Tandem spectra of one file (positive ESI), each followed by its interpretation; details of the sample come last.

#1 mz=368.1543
{mass_to_charge:349.1771; ab:4 | mass_to_charge:193.0835; ab:4 | mass_to_charge:193.0502; ab:3 | mass_to_charge:191.1066; ab:3 | mass_to_charge:176.0998; ab:4 | mass_to_charge:175.0966; ab:100; id:C8H15O4+ (loss of C6H11NO6) | mass_to_charge:157.0861; ab:32; id:C8H13O3+ | mass_to_charge:139.0755; ab:5; id:C8H11O2+ | mass_to_charge:131.0854; ab:4 | mass_to_charge:129.0910; ab:9; id:C7H13O2+ | mass_to_charge:111.0805; ab:9; id:C7H11O+ | mass_to_charge:85.0285; ab:3 | mass_to_charge:84.0809; ab:6 | mass_to_charge:83.0857; ab:11; id:C6H11+}
Interpretation: Likely formula C14H22O10 ([M+NH4]+, ion C14H26NO10+). Elutes at 116 s.
Structure candidates for C14H22O10 [M+NH4]+, most likely first: 16% O=C(O)CCCCCCC(=O)OC1OC(C(=O)O)C(O)C(O)C1O (in silico) | 84% not listed

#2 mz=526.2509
{mass_to_charge:349.2375; ab:12; id:C21H33O4+ (loss of CH7NO9) | mass_to_charge:332.2300; ab:11 | mass_to_charge:331.2266; ab:26; id:C21H31O3+ (loss of CH9NO10) | mass_to_charge:317.0502; ab:6 | mass_to_charge:313.2157; ab:9; id:C21H29O2+ | mass_to_charge:272.2087; ab:7 | mass_to_charge:271.2054; ab:18; id:C19H27O+ | mass_to_charge:253.1950; ab:8; id:C19H25+ | mass_to_charge:177.0394; ab:8; id:C6H9O6+ | mass_to_charge:159.0289; ab:38; id:C6H7O5+ | mass_to_charge:141.0182; ab:100; id:C6H5O4+ | mass_to_charge:113.0233; ab:6; id:C5H5O3+ | mass_to_charge:85.0285; ab:28; id:C4H5O2+ | mass_to_charge:83.0857; ab:9; id:C6H11+}
Interpretation: Likely formula C22H36O13 ([M+NH4]+, ion C22H40NO13+). Elutes at 186 s.

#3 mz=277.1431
{mass_to_charge:277.1434; ab:27; id:C16H21O4+ precursor | mass_to_charge:259.1329; ab:77; id:C16H19O3+ (loss of H2O) | mass_to_charge:241.1225; ab:34; id:C16H17O2+ (loss of 2 H2O) | mass_to_charge:231.1381; ab:100; id:C15H19O2+ (loss of CH2O2) | mass_to_charge:217.1228; ab:22; id:C14H17O2+ (loss of C2H4O2) | mass_to_charge:215.1071; ab:21 | mass_to_charge:213.1276; ab:16; id:C15H17O+ (loss of CH2O2 + H2O) | mass_to_charge:203.1067; ab:19; id:C13H15O2+ (loss of C3H6O2) | mass_to_charge:189.0910; ab:25; id:C12H13O2+ (loss of C4H8O2) | mass_to_charge:165.0912; ab:29 | mass_to_charge:121.1012; ab:16; id:C9H13+ (loss of C7H8O4) | mass_to_charge:95.0856; ab:16; id:C7H11+ (loss of C9H10O4) | mass_to_charge:93.0700; ab:24; id:C7H9+ (loss of C9H12O4) | mass_to_charge:81.0701; ab:16; id:C6H9+ (loss of C10H12O4)}
Interpretation: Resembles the [M+H]+ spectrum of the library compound (CC(C(=O)O)=C1CCC2(C)CCC(=O)C(C)C2C1=O, m/z 265.1434); the precursor differs by +C. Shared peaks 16, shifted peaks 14. Likely C16H20O4, observed as [M+H]+. Treat the relationship as a lead only. Elutes at 215 s.

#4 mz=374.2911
{mass_to_charge:374.2914; ab:61; id:C20H40NO5+ precursor | mass_to_charge:355.2635; ab:4 | mass_to_charge:333.2428; ab:9 | mass_to_charge:297.2040; ab:15 | mass_to_charge:255.1588; ab:7 | mass_to_charge:195.1747; ab:8; id:C13H23O+ (loss of C7H17NO4) | mass_to_charge:177.1640; ab:7; id:C13H21+ (loss of C7H19NO5) | mass_to_charge:135.1169; ab:5; id:C10H15+ | mass_to_charge:121.1014; ab:5; id:C9H13+ | mass_to_charge:97.1014; ab:5; id:C7H13+ | mass_to_charge:95.0856; ab:6; id:C7H11+ | mass_to_charge:85.0286; ab:100; id:C4H5O2+ | mass_to_charge:81.0701; ab:7; id:C6H9+ | mass_to_charge:60.0813; ab:14; id:C3H10N+}
Interpretation: CAR 13:0;O, C20H39NO5, [M+H]+; acylcarnitine by its class-specific fragments. Elutes at 209 s.

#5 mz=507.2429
{mass_to_charge:265.1180; ab:11; id:C13H17N2O4+ | mass_to_charge:248.0920; ab:4 | mass_to_charge:243.1340; ab:26; id:C11H19N2O4+ | mass_to_charge:226.1077; ab:10; id:C11H16NO4+ | mass_to_charge:197.1286; ab:5; id:C10H17N2O2+ | mass_to_charge:147.0765; ab:17; id:C5H11N2O3+ | mass_to_charge:136.0758; ab:6; id:C8H10NO+ | mass_to_charge:130.0500; ab:100; id:C5H8NO3+ | mass_to_charge:129.0659; ab:19; id:C5H9N2O2+ | mass_to_charge:114.0914; ab:7; id:C6H12NO+ | mass_to_charge:101.0710; ab:6; id:C4H9N2O+ | mass_to_charge:91.0543; ab:4; id:C7H7+ | mass_to_charge:84.0446; ab:12; id:C4H6NO+ | mass_to_charge:69.0703; ab:4; id:C5H9+}
Interpretation: The ion is C22H36N4NaO8+. This ion alone may not settle the call. Elutes at 99 s.

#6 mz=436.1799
{mass_to_charge:348.1926; ab:13 | mass_to_charge:243.1230; ab:12; id:C12H19O5+ (loss of C6H11NO6) | mass_to_charge:225.1125; ab:31; id:C12H17O4+ | mass_to_charge:207.1019; ab:100; id:C12H15O3+ | mass_to_charge:189.0912; ab:66; id:C12H13O2+ | mass_to_charge:179.1069; ab:17; id:C11H15O2+ | mass_to_charge:165.0913; ab:6; id:C10H13O2+ | mass_to_charge:161.0963; ab:41; id:C11H13O+ | mass_to_charge:147.0807; ab:24; id:C10H11O+ | mass_to_charge:120.0810; ab:5 | mass_to_charge:119.0856; ab:6; id:C9H11+ | mass_to_charge:86.0967; ab:6 | mass_to_charge:85.0286; ab:8; id:C4H5O2+ | mass_to_charge:70.0655; ab:10}
Interpretation: Likely formula C18H26O11 ([M+NH4]+, ion C18H30NO11+). Elutes at 126 s.

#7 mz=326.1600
{mass_to_charge:326.1597; ab:56; id:C16H24NO6+ precursor | mass_to_charge:251.1277; ab:70; id:C14H19O4+ (loss of C2H5NO2) | mass_to_charge:233.1174; ab:80; id:C14H17O3+ (loss of C2H7NO3) | mass_to_charge:215.1069; ab:100; id:C14H15O2+ (loss of C2H9NO4) | mass_to_charge:191.1068; ab:46; id:C12H15O2+ (loss of C4H9NO4) | mass_to_charge:187.1118; ab:90; id:C13H15O+ (loss of C3H9NO5) | mass_to_charge:173.0962; ab:59; id:C12H13O+ (loss of C4H11NO5) | mass_to_charge:169.1013; ab:73; id:C13H13+ (loss of C3H11NO6) | mass_to_charge:167.0704; ab:68; id:C9H11O3+ (loss of C7H13NO3) | mass_to_charge:145.1012; ab:50; id:C11H13+ (loss of C5H11NO6) | mass_to_charge:121.0648; ab:48; id:C8H9O+ | mass_to_charge:119.0856; ab:45; id:C9H11+ | mass_to_charge:85.0285; ab:64; id:C4H5O2+ | mass_to_charge:76.0396; ab:74; id:C2H6NO2+}
Interpretation: Likely formula C16H23NO6 ([M+H]+, ion C16H24NO6+). Elutes at 149 s.

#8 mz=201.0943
{mass_to_charge:173.1176; ab:11 | mass_to_charge:165.0911; ab:9; id:C10H13O2+ (loss of H4S) | mass_to_charge:155.1067; ab:9; id:C9H15O2+ (loss of CH2S) | mass_to_charge:137.0961; ab:36; id:C9H13O+ (loss of CH4OS) | mass_to_charge:123.1167; ab:10; id:C9H15+ (loss of CH2O2S) | mass_to_charge:123.0804; ab:34; id:C8H11O+ (loss of C2H6OS) | mass_to_charge:119.0856; ab:34; id:C9H11+ (loss of CH6O2S) | mass_to_charge:109.1012; ab:29; id:C8H13+ (loss of C2H4O2S) | mass_to_charge:99.0805; ab:12; id:C6H11O+ (loss of C4H6OS) | mass_to_charge:95.0856; ab:84; id:C7H11+ (loss of C3H6O2S) | mass_to_charge:93.0700; ab:8; id:C7H9+ (loss of C3H8O2S) | mass_to_charge:81.0701; ab:100; id:C6H9+ (loss of C4H8O2S) | mass_to_charge:76.0396; ab:12 | mass_to_charge:67.0546; ab:18; id:C5H7+ (loss of C5H10O2S)}
Interpretation: The ion is C10H17O2S+. Elutes at 149 s.

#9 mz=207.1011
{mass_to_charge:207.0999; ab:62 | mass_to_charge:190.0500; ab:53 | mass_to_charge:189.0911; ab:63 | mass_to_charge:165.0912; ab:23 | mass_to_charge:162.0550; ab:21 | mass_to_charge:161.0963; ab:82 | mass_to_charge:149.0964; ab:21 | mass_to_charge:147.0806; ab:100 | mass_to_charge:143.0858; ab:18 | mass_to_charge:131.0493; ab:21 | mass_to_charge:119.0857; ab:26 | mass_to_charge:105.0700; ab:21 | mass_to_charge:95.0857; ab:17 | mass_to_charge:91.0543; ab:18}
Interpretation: Unknown. Elutes at 126 s.

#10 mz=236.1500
{mass_to_charge:231.0542; ab:10 | mass_to_charge:201.1121; ab:100; id:C10H17O4+ (loss of H2O + NH3) | mass_to_charge:183.1017; ab:49; id:C10H15O3+ (loss of 2 H2O + NH3) | mass_to_charge:165.0912; ab:49; id:C10H13O2+ (loss of H9NO3) | mass_to_charge:155.1068; ab:21; id:C9H15O2+ (loss of CH7NO3) | mass_to_charge:147.0805; ab:10; id:C10H11O+ (loss of H11NO4) | mass_to_charge:137.0962; ab:93; id:C9H13O+ (loss of CH9NO4) | mass_to_charge:130.0652; ab:7 | mass_to_charge:119.0856; ab:54; id:C9H11+ (loss of CH11NO5) | mass_to_charge:109.1012; ab:13; id:C8H13+ (loss of C2H9NO5) | mass_to_charge:103.0390; ab:9; id:C4H7O3+ (loss of C6H15NO2) | mass_to_charge:95.0856; ab:24; id:C7H11+ (loss of C3H11NO5) | mass_to_charge:93.0700; ab:12; id:C7H9+ (loss of C3H13NO5) | mass_to_charge:91.0543; ab:9; id:C7H7+ (loss of C3H15NO5)}
Interpretation: Likely formula C10H18O5 ([M+NH4]+, ion C10H22NO5+). Class: Hydroxy acids and derivatives. Elutes at 139 s.
Structure candidates for C10H18O5 [M+NH4]+, most likely first: 20% Hydroxysebacic acid, O=C(O)CCCCCCC(O)CC(=O)O | 4% 4-hydroxydecanedioic acid, O=C(O)CCCCCC(O)CCC(=O)O | 76% not listed

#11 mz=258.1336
{mass_to_charge:240.1232; ab:32; id:C12H18NO4+ (loss of H2O) | mass_to_charge:212.1282; ab:59; id:C11H18NO3+ (loss of CH2O2) | mass_to_charge:198.1126; ab:23; id:C10H16NO3+ (loss of C2H4O2) | mass_to_charge:194.1176; ab:100; id:C11H16NO2+ (loss of CH2O2 + H2O) | mass_to_charge:165.0911; ab:36; id:C10H13O2+ (loss of C2H7NO3) | mass_to_charge:137.0961; ab:54; id:C9H13O+ (loss of C3H7NO4) | mass_to_charge:132.1019; ab:23; id:C6H14NO2+ (loss of C6H6O3) | mass_to_charge:130.0499; ab:46; id:C5H8NO3+ (loss of C7H12O2) | mass_to_charge:119.0856; ab:25; id:C9H11+ (loss of C3H9NO5) | mass_to_charge:109.1013; ab:20; id:C8H13+ (loss of C4H7NO5) | mass_to_charge:99.0441; ab:26; id:C5H7O2+ (loss of C7H13NO3) | mass_to_charge:95.0856; ab:48; id:C7H11+ (loss of C5H9NO5) | mass_to_charge:86.0966; ab:89; id:C5H12N+ (loss of C7H8O5) | mass_to_charge:85.0286; ab:20; id:C4H5O2+ (loss of C8H15NO3)}
Interpretation: Likely formula C12H19NO5 ([M+H]+, ion C12H20NO5+). Class: Carboxylic acids and derivatives. Elutes at 154 s.
Structure candidates for C12H19NO5 [M+H]+, most likely first: 18% 2-[[(E)-hept-2-enoyl]amino]pentanedioic acid, CCCCC=CC(=O)NC(CCC(=O)O)C(=O)O | 3% CCC(C)C(NC(=O)CC=CCC(=O)O)C(=O)O (in silico) | 79% not listed

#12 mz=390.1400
{mass_to_charge:214.1439; ab:5; id:C11H20NO3+ (loss of C5H4O7) | mass_to_charge:198.0845; ab:4 | mass_to_charge:197.1173; ab:9; id:C11H17O3+ (loss of C5H7NO7) | mass_to_charge:197.0809; ab:96; id:C10H13O4+ (loss of C6H11NO6) | mass_to_charge:188.0705; ab:3 | mass_to_charge:180.0739; ab:5 | mass_to_charge:179.0704; ab:100; id:C10H11O3+ | mass_to_charge:178.0494; ab:7; id:C9H8NO3+ | mass_to_charge:153.0912; ab:4 | mass_to_charge:151.0755; ab:18; id:C9H11O2+ | mass_to_charge:141.0183; ab:4 | mass_to_charge:137.0598; ab:9; id:C8H9O2+ | mass_to_charge:126.0913; ab:3 | mass_to_charge:85.0286; ab:6; id:C4H5O2+}
Interpretation: Likely formula C16H20O10 ([M+NH4]+, ion C16H24NO10+). Elutes at 120 s.
Structure candidates for C16H20O10 [M+NH4]+, most likely first: 18% COc1cc(O)cc(CCC(=O)OC2OC(C(=O)O)C(O)C(O)C2O)c1 | 82% not listed

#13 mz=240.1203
{mass_to_charge:240.1213; ab:32; id:C10H19NNaO4+ precursor | mass_to_charge:221.1174; ab:21 | mass_to_charge:203.1067; ab:13 | mass_to_charge:197.1286; ab:12 | mass_to_charge:194.1164; ab:11; id:C9H17NNaO2+ (loss of CH2O2) | mass_to_charge:193.1225; ab:12 | mass_to_charge:179.0704; ab:16 | mass_to_charge:175.1119; ab:15 | mass_to_charge:135.1000; ab:9 | mass_to_charge:134.0965; ab:49; id:C9H12N+ (loss of CH7NaO4) | mass_to_charge:123.0441; ab:17; id:C7H7O2+ (loss of C3H12NNaO2) | mass_to_charge:97.0649; ab:28; id:C6H9O+ (loss of C4H10NNaO3) | mass_to_charge:70.0736; ab:10 | mass_to_charge:69.0703; ab:100; id:C5H9+ (loss of C5H10NNaO4)}
Interpretation: Likely formula C10H19NO4 ([M+Na]+, ion C10H19NNaO4+). This ion alone may not settle the call. Elutes at 152 s.

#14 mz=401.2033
{mass_to_charge:286.1396; ab:7; id:C12H20N3O5+ (loss of C5H9NO2) | mass_to_charge:258.1447; ab:11; id:C11H20N3O4+ (loss of C6H9NO3) | mass_to_charge:241.1184; ab:4; id:C11H17N2O4+ (loss of C6H12N2O3) | mass_to_charge:229.1547; ab:4 | mass_to_charge:226.1080; ab:4; id:C11H16NO4+ (loss of C6H13N3O3) | mass_to_charge:225.1099; ab:21; id:C10H15N3O3+• | mass_to_charge:214.0873; ab:10; id:C13H12NO2+ (loss of C4H17N3O5) | mass_to_charge:208.0969; ab:10; id:C11H14NO3+ (loss of C6H15N3O4) | mass_to_charge:180.1021; ab:11; id:C10H14NO2+ | mass_to_charge:173.0559; ab:7; id:C6H9N2O4+ | mass_to_charge:145.0608; ab:4; id:C5H9N2O3+ | mass_to_charge:116.0707; ab:60; id:C5H10NO2+ | mass_to_charge:86.0966; ab:100; id:C5H12N+ | mass_to_charge:70.0655; ab:12; id:C4H8N+}
Interpretation: Likely formula C17H28N4O7 ([M+H]+, ion C17H29N4O7+). Elutes at 111 s.

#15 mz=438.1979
{mass_to_charge:245.1384; ab:29; id:C12H21O5+ (loss of C6H11NO6) | mass_to_charge:227.1281; ab:100; id:C12H19O4+ | mass_to_charge:209.1174; ab:33; id:C12H17O3+ | mass_to_charge:191.1067; ab:31; id:C12H15O2+ | mass_to_charge:185.1172; ab:9; id:C10H17O3+ | mass_to_charge:181.1225; ab:16; id:C11H17O2+ | mass_to_charge:167.1068; ab:11; id:C10H15O2+ | mass_to_charge:163.1120; ab:11; id:C11H15O+ | mass_to_charge:153.0912; ab:23; id:C9H13O2+ | mass_to_charge:145.1013; ab:7; id:C11H13+ | mass_to_charge:135.0805; ab:10; id:C9H11O+ | mass_to_charge:125.0710; ab:23 | mass_to_charge:121.1013; ab:8; id:C9H13+ | mass_to_charge:103.0391; ab:8; id:C4H7O3+}
Interpretation: Likely formula C18H28O11 ([M+NH4]+, ion C18H32NO11+). Elutes at 157 s.

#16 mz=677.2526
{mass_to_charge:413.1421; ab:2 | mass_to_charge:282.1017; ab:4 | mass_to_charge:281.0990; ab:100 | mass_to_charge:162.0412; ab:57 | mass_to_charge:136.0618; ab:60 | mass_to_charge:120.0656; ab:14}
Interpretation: Not annotated. Elutes at 101 s.

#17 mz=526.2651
{mass_to_charge:333.2063; ab:17; id:C20H29O4+ (loss of C6H11NO6) | mass_to_charge:315.1949; ab:17; id:C20H27O3+ | mass_to_charge:217.0865; ab:7; id:C13H13O3+ | mass_to_charge:205.1226; ab:13; id:C13H17O2+ | mass_to_charge:195.1380; ab:5; id:C12H19O2+ | mass_to_charge:191.1069; ab:59; id:C12H15O2+ | mass_to_charge:177.0913; ab:8; id:C11H13O2+ | mass_to_charge:175.1118; ab:7; id:C12H15O+ | mass_to_charge:175.0756; ab:11; id:C11H11O2+ | mass_to_charge:151.0756; ab:100; id:C9H11O2+ | mass_to_charge:141.0182; ab:10; id:C6H5O4+ | mass_to_charge:95.0857; ab:4 | mass_to_charge:81.0702; ab:6; id:C6H9+ | mass_to_charge:76.0396; ab:4}
Interpretation: Likely formula C26H36O10 ([M+NH4]+, ion C26H40NO10+). Class: Organooxygen compounds. Elutes at 240 s.

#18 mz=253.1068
{mass_to_charge:235.1325; ab:12 | mass_to_charge:235.0967; ab:26; id:C13H15O4+ (loss of H2O) | mass_to_charge:217.1225; ab:10 | mass_to_charge:209.1175; ab:12; id:C12H17O3+ (loss of CO2) | mass_to_charge:207.1017; ab:62; id:C12H15O3+ (loss of CH2O2) | mass_to_charge:193.0860; ab:100; id:C11H13O3+ (loss of C2H4O2) | mass_to_charge:189.0911; ab:25; id:C12H13O2+ (loss of CH2O2 + H2O) | mass_to_charge:161.0962; ab:26; id:C11H13O+ (loss of C2H4O4) | mass_to_charge:149.0961; ab:10; id:C10H13O+ (loss of C3H4O4) | mass_to_charge:147.0805; ab:36; id:C10H11O+ (loss of C3H6O4) | mass_to_charge:135.0804; ab:21; id:C9H11O+ (loss of C4H6O4) | mass_to_charge:133.1013; ab:11; id:C10H13+ (loss of C3H4O5) | mass_to_charge:119.0856; ab:13; id:C9H11+ (loss of C4H6O5) | mass_to_charge:105.0699; ab:10; id:C8H9+ (loss of C5H8O5)}
Interpretation: Likely formula C13H16O5 ([M+H]+, ion C13H17O5+). Elutes at 156 s.

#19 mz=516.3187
{mass_to_charge:340.2853; ab:55; id:C20H38NO3+ (loss of C6H8O6) | mass_to_charge:322.2743; ab:49; id:C20H36NO2+ (loss of C6H10O7) | mass_to_charge:165.0913; ab:7; id:C10H13O2+ | mass_to_charge:135.1169; ab:8; id:C10H15+ | mass_to_charge:121.1013; ab:8; id:C9H13+ | mass_to_charge:109.1013; ab:9; id:C8H13+ | mass_to_charge:107.0856; ab:9; id:C8H11+ | mass_to_charge:95.0857; ab:14; id:C7H11+ | mass_to_charge:93.0700; ab:8; id:C7H9+ | mass_to_charge:89.0599; ab:7; id:C4H9O2+ | mass_to_charge:85.0286; ab:17; id:C4H5O2+ | mass_to_charge:81.0701; ab:13; id:C6H9+ | mass_to_charge:67.0546; ab:6; id:C5H7+ | mass_to_charge:62.0605; ab:100; id:C2H8NO+}
Interpretation: The ion is C26H46NO9+. Elutes at 239 s.

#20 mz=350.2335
{mass_to_charge:350.2341; ab:22; id:C20H32NO4+ precursor | mass_to_charge:291.1588; ab:18; id:C17H23O4+ (loss of C3H9N) | mass_to_charge:189.1276; ab:7; id:C13H17O+ (loss of C7H15NO3) | mass_to_charge:171.0655; ab:5; id:C8H11O4+ (loss of C12H21N) | mass_to_charge:161.1327; ab:22; id:C12H17+ (loss of C8H15NO4) | mass_to_charge:147.0807; ab:5; id:C10H11O+ | mass_to_charge:133.1013; ab:6; id:C10H13+ | mass_to_charge:119.0857; ab:6; id:C9H11+ | mass_to_charge:105.0701; ab:7; id:C8H9+ | mass_to_charge:95.0856; ab:6; id:C7H11+ | mass_to_charge:93.0700; ab:5; id:C7H9+ | mass_to_charge:85.0286; ab:100; id:C4H5O2+ | mass_to_charge:81.0701; ab:6; id:C6H9+ | mass_to_charge:60.0813; ab:5; id:C3H10N+}
Interpretation: The ion is C20H32NO4+. Elutes at 241 s.

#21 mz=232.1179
{mass_to_charge:214.1075; ab:39; id:C10H16NO4+ (loss of H2O) | mass_to_charge:186.1125; ab:58; id:C9H16NO3+ (loss of CH2O2) | mass_to_charge:175.0966; ab:100; id:C8H15O4+ (loss of C2H3NO) | mass_to_charge:168.1020; ab:61; id:C9H14NO2+ (loss of CH2O2 + H2O) | mass_to_charge:157.0861; ab:25; id:C8H13O3+ from *C(=O)CCCCCCC(=O)O | mass_to_charge:152.0706; ab:10 | mass_to_charge:140.1069; ab:9; id:C8H14NO+ (loss of C2H4O4) | mass_to_charge:139.0753; ab:10; id:C8H11O2+ (loss of C2H7NO3) | mass_to_charge:111.0805; ab:29; id:C7H11O+ (loss of C3H7NO4) | mass_to_charge:86.0966; ab:9 | mass_to_charge:85.0285; ab:10 | mass_to_charge:83.0857; ab:46; id:C6H11+ (loss of C4H7NO5) | mass_to_charge:76.0396; ab:14; id:C2H6NO2+ (loss of C8H12O3) | mass_to_charge:69.0702; ab:9; id:C5H9+ (loss of C5H9NO5)}
Interpretation: C10H17NO5, seen as [M+H]+. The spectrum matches Suberyl glycine, C(CCCC(=O)NCC(=O)O)CCC(=O)O (MSI level 2). Elutes at 107 s.

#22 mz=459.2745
{mass_to_charge:459.2750; ab:15; id:C27H39O6+ precursor | mass_to_charge:283.2419; ab:100; id:C21H31+ (loss of C6H8O6) | mass_to_charge:207.1017; ab:11; id:C12H15O3+ | mass_to_charge:189.1638; ab:15; id:C14H21+ | mass_to_charge:187.1483; ab:22; id:C14H19+ | mass_to_charge:175.1483; ab:15; id:C13H19+ | mass_to_charge:173.1328; ab:11; id:C13H17+ | mass_to_charge:162.1127; ab:17 | mass_to_charge:161.1327; ab:10; id:C12H17+ | mass_to_charge:135.1169; ab:18; id:C10H15+ | mass_to_charge:133.1013; ab:14; id:C10H13+ | mass_to_charge:121.1013; ab:13; id:C9H13+ | mass_to_charge:95.0857; ab:25; id:C7H11+ | mass_to_charge:81.0701; ab:11; id:C6H9+}
Interpretation: The ion is C27H39O6+. Class: Steroids and steroid derivatives. Elutes at 229 s.

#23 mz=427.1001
{mass_to_charge:427.1007; ab:18; id:C20H20NaO9+ precursor | mass_to_charge:252.0716; ab:5 | mass_to_charge:251.1644; ab:15 | mass_to_charge:251.1256; ab:35 | mass_to_charge:251.0679; ab:100; id:C14H12NaO3+ (loss of C6H8O6) | mass_to_charge:233.1170; ab:4; id:C14H17O3+ (loss of C6H3NaO6) | mass_to_charge:217.1228; ab:13; id:C14H17O2+ | mass_to_charge:199.0215; ab:16; id:C6H8NaO6+ | mass_to_charge:191.1067; ab:4; id:C12H15O2+ | mass_to_charge:181.0110; ab:5; id:C6H6NaO5+ | mass_to_charge:149.0600; ab:8; id:C9H9O2+ | mass_to_charge:125.0961; ab:7; id:C8H13O+ | mass_to_charge:104.1071; ab:9 | mass_to_charge:85.0286; ab:7; id:C4H5O2+}
Interpretation: Likely formula C20H20O9 ([M+Na]+, ion C20H20NaO9+). Elutes at 189 s.
Structure candidates for C20H20O9 [M+Na]+, most likely first: 24% Resveratrol-3-O-glucuronide, O=C(O)C1OC(Oc2cc(O)cc(C=Cc3ccc(O)cc3)c2)C(O)C(O)C1O | 23% Resveratrol 4'-O-glucuronide, O=C(O)C1OC(Oc2ccc(C=Cc3cc(O)cc(O)c3)cc2)C(O)C(O)C1O | 3% O=C(c1ccccc1)C(O)c1ccccc1OC1OC(C(=O)O)C(O)C(O)C1O | 50% not listed

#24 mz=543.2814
{mass_to_charge:349.2377; ab:100; id:C21H33O4+ (loss of C6H10O7) | mass_to_charge:331.2266; ab:84; id:C21H31O3+ | mass_to_charge:313.2155; ab:38; id:C21H29O2+ | mass_to_charge:301.2158; ab:25; id:C20H29O2+ | mass_to_charge:295.2051; ab:32; id:C21H27O+ | mass_to_charge:289.2159; ab:62; id:C19H29O2+ | mass_to_charge:287.1996; ab:15; id:C19H27O2+ | mass_to_charge:283.2053; ab:19; id:C20H27O+ | mass_to_charge:271.2054; ab:77; id:C19H27O+ | mass_to_charge:253.1951; ab:50; id:C19H25+ | mass_to_charge:175.1118; ab:14; id:C12H15O+ | mass_to_charge:159.0289; ab:21; id:C6H7O5+ | mass_to_charge:141.0182; ab:88; id:C6H5O4+ | mass_to_charge:85.0285; ab:16; id:C4H5O2+}
Interpretation: Likely formula C27H42O11 ([M+H]+, ion C27H43O11+). Elutes at 184 s.
Structure candidates for C27H42O11 [M+H]+, most likely first: 16% CC12CCC(OC3OC(C(=O)O)C(O)C(O)C3O)CC1CCC1C2C(=O)CC2(C)C1CCC2(O)C(O)CO | 7% Cortolone-3-glucuronide, CC12CC(OC3OC(C(=O)O)C(O)C(O)C3O)CCC1CCC1C2C(=O)CC2(C)C1CCC2(O)C(O)CO | 4% CC12CCC(O)CC1CCC1C2C(O)CC2(C)C1CCC2(O)C(=O)COC1OC(C(=O)O)C(O)C(O)C1O | 73% not listed

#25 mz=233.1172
{mass_to_charge:233.1174; ab:100; id:C14H17O3+ precursor | mass_to_charge:217.1259; ab:36 | mass_to_charge:215.1070; ab:85; id:C14H15O2+ (loss of H2O) | mass_to_charge:187.1119; ab:88; id:C13H15O+ (loss of CH2O2) | mass_to_charge:173.0963; ab:88; id:C12H13O+ (loss of C2H4O2) | mass_to_charge:169.1013; ab:51; id:C13H13+ (loss of CH2O2 + H2O) | mass_to_charge:159.1170; ab:37; id:C12H15+ (loss of C2H2O3) | mass_to_charge:145.1013; ab:55; id:C11H13+ (loss of C3H4O3) | mass_to_charge:139.1118; ab:37 | mass_to_charge:133.0648; ab:62; id:C9H9O+ (loss of C5H8O2) | mass_to_charge:131.0856; ab:35; id:C10H11+ (loss of C4H6O3) | mass_to_charge:107.0492; ab:30; id:C7H7O+ (loss of C7H10O2) | mass_to_charge:105.0700; ab:38; id:C8H9+ (loss of C6H8O3) | mass_to_charge:91.0543; ab:43; id:C7H7+ (loss of C7H10O3)}
Interpretation: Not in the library, but it fragments like parthenolide (C=C1C(=O)OC2C1CCC(C)=CCCC1(C)OC21) offset by -16.0313 = -CH4. 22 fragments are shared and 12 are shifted. Likely C14H16O3, observed as [M+H]+. Treat the relationship as a lead only. Elutes at 192 s.

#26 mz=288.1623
{mass_to_charge:288.1619; ab:34; id:C14H26NO3S+ precursor | mass_to_charge:271.1360; ab:96; id:C14H23O3S+ (loss of NH3) | mass_to_charge:225.0945; ab:23; id:C12H17O2S+ (loss of C2H9NO) | mass_to_charge:211.1329; ab:36; id:C12H19O3+ (loss of C2H7NS) | mass_to_charge:193.1223; ab:100; id:C12H17O2+ (loss of C2H9NOS) | mass_to_charge:175.1118; ab:64; id:C12H15O+ (loss of C2H11NO2S) | mass_to_charge:151.1119; ab:36; id:C10H15O+ (loss of C4H11NO2S) | mass_to_charge:147.1169; ab:50; id:C11H15+ (loss of C3H11NO3S) | mass_to_charge:135.0804; ab:41; id:C9H11O+ (loss of C5H15NO2S) | mass_to_charge:133.1012; ab:74; id:C10H13+ (loss of C4H13NO3S) | mass_to_charge:133.0648; ab:25; id:C9H9O+ (loss of C5H17NO2S) | mass_to_charge:131.0855; ab:23; id:C10H11+ (loss of C4H15NO3S) | mass_to_charge:107.0855; ab:25; id:C8H11+ (loss of C6H15NO3S) | mass_to_charge:95.0492; ab:25; id:C6H7O+ (loss of C8H19NO2S)}
Interpretation: Formula only (level 4): ion C14H26NO3S+; adduct uncertain. Elutes at 160 s.

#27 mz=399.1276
{mass_to_charge:339.1078; ab:10; id:C16H19O8+ (loss of C2H4O2) | mass_to_charge:223.1691; ab:21 | mass_to_charge:223.1327; ab:15; id:C13H19O3+ (loss of C5H4O7) | mass_to_charge:223.0970; ab:25; id:C12H15O4+ (loss of C6H8O6) | mass_to_charge:205.1589; ab:11; id:C14H21O+ (loss of C4H2O9) | mass_to_charge:181.0860; ab:100; id:C10H13O3+ | mass_to_charge:163.1119; ab:9; id:C11H15O+ | mass_to_charge:149.1326; ab:24; id:C11H17+ | mass_to_charge:141.0182; ab:11; id:C6H5O4+ | mass_to_charge:121.1012; ab:9; id:C9H13+ | mass_to_charge:109.1013; ab:15; id:C8H13+ | mass_to_charge:107.0856; ab:19; id:C8H11+ | mass_to_charge:95.0856; ab:13; id:C7H11+ | mass_to_charge:85.0286; ab:21; id:C4H5O2+}
Interpretation: The ion is C18H23O10+. Elutes at 199 s.

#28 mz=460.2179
{mass_to_charge:267.1588; ab:50; id:C15H23O4+ (loss of C6H11NO6) | mass_to_charge:249.1486; ab:100; id:C15H21O3+ | mass_to_charge:249.1122; ab:13; id:C14H17O4+ | mass_to_charge:231.1382; ab:31; id:C15H19O2+ | mass_to_charge:207.1018; ab:21; id:C12H15O3+ | mass_to_charge:203.1433; ab:10; id:C14H19O+ | mass_to_charge:191.1068; ab:50; id:C12H15O2+ | mass_to_charge:175.1483; ab:13; id:C13H19+ | mass_to_charge:163.1483; ab:18; id:C12H19+ | mass_to_charge:121.1012; ab:13; id:C9H13+ | mass_to_charge:121.0649; ab:19; id:C8H9O+ | mass_to_charge:109.0649; ab:10; id:C7H9O+ | mass_to_charge:107.0857; ab:8; id:C8H11+ | mass_to_charge:93.0700; ab:12; id:C7H9+}
Interpretation: Likely formula C21H30O10 ([M+NH4]+, ion C21H34NO10+). Elutes at 214 s.

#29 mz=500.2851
{mass_to_charge:447.2383; ab:12; id:C25H35O7+ (loss of 2 H2O + NH3) | mass_to_charge:307.2259; ab:14; id:C19H31O3+ (loss of C6H11NO6) | mass_to_charge:289.2152; ab:26; id:C19H29O2+ | mass_to_charge:271.2054; ab:100; id:C19H27O+ | mass_to_charge:253.1951; ab:62; id:C19H25+ | mass_to_charge:213.1639; ab:11; id:C16H21+ | mass_to_charge:197.1325; ab:8; id:C15H17+ | mass_to_charge:197.0809; ab:12; id:C10H13O4+ | mass_to_charge:175.1483; ab:7; id:C13H19+ | mass_to_charge:171.1170; ab:12; id:C13H15+ | mass_to_charge:162.1127; ab:21; id:C7H16NO3+ | mass_to_charge:151.0755; ab:12; id:C9H11O2+ | mass_to_charge:141.0182; ab:31; id:C6H5O4+ | mass_to_charge:97.0649; ab:8; id:C6H9O+}
Interpretation: The ion is C25H42NO9+. Class: Steroids and steroid derivatives. Elutes at 196 s.

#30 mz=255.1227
{mass_to_charge:237.1122; ab:11; id:C13H17O4+ (loss of H2O) | mass_to_charge:219.1383; ab:9 | mass_to_charge:196.1048; ab:4 | mass_to_charge:195.1016; ab:100; id:C11H15O3+ (loss of C2H4O2) | mass_to_charge:191.1430; ab:5 | mass_to_charge:191.1068; ab:6; id:C12H15O2+ (loss of CH2O2 + H2O) | mass_to_charge:177.1273; ab:5; id:C12H17O+ (loss of CH2O4) | mass_to_charge:177.0912; ab:12; id:C11H13O2+ (loss of C2H6O3) | mass_to_charge:135.0805; ab:29; id:C9H11O+ (loss of C4H8O4) | mass_to_charge:131.0856; ab:5; id:C10H11+ (loss of C3H8O5) | mass_to_charge:121.0648; ab:9; id:C8H9O+ (loss of C5H10O4) | mass_to_charge:95.0856; ab:5; id:C7H11+ (loss of C6H8O5) | mass_to_charge:93.0699; ab:5; id:C7H9+ (loss of C6H10O5) | mass_to_charge:81.0701; ab:5; id:C6H9+ (loss of C7H10O5)}
Interpretation: The ion is C13H19O5+. Elutes at 182 s.

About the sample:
Organism: Homo sapiens
Instrument: Q Exactive
Material: urine
Extract: methanol
Clinical group: healthy
Method: C18 positive ESI, Q Exactive
Project: Amerindians UrbanizationGradient
